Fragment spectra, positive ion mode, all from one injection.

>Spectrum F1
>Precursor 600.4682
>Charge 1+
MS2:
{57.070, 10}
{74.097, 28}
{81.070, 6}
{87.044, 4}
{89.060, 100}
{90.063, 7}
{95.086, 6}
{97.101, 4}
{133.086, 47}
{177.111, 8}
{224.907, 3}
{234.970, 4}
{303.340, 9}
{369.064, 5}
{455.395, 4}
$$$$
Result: Ion formula C30H66NO10+; adduct and structure open. Elutes at 11.0 min.
Peaks: m/z 57.070 C4H9+; m/z 81.070 C6H9+; m/z 87.044 C4H7O2+; m/z 89.060 C4H9O2+; m/z 95.086 C7H11+; m/z 97.101 C7H13+; m/z 133.086 C6H13O3+

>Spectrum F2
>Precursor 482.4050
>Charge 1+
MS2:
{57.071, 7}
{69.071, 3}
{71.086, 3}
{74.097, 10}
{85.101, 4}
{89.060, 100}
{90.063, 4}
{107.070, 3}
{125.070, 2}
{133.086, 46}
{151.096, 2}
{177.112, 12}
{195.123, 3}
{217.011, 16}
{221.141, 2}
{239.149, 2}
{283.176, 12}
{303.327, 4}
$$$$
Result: Ion C25H56NO7+, likely [M+NH4]+ of C25H52O7; structure open. Likely class: Organooxygen compounds. Elutes at 11.0 min.
Peaks: m/z 57.071 C4H9+; m/z 283.176 C12H27O7+
Possible structures for C25H52O7 [M+NH4]+ (probability): 21% CCCCCCCCCCCCCOCCOCCOCCOCCOCCOCCO; 12% CCCCCCCCCCCC(C)OCCOCCOCCOCCOCCOCCO (in silico); 3% CC(C)CCCCCCCCCCOCCOCCOCCOCCOCCOCCO; 64% other

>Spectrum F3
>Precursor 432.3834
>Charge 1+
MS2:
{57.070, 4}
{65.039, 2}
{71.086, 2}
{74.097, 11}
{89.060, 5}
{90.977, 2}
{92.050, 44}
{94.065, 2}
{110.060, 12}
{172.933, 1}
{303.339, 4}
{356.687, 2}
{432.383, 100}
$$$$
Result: Ion formula C28H50NO2+; adduct and structure open. Elutes at 11.0 min.
Peaks: m/z 57.070 C4H9+; m/z 65.039 C5H5+; m/z 74.097 C4H12N+; m/z 92.050 C6H6N+; m/z 94.065 C6H8N+; m/z 110.060 C6H8NO+; m/z 432.383 precursor

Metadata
Instrument: Q Exactive HF
Study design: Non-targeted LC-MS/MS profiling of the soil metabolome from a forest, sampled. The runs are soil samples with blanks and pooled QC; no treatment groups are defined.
Run details: run type: blank
Dataset: Tuebingen Forest Soil Meta-Metabolome
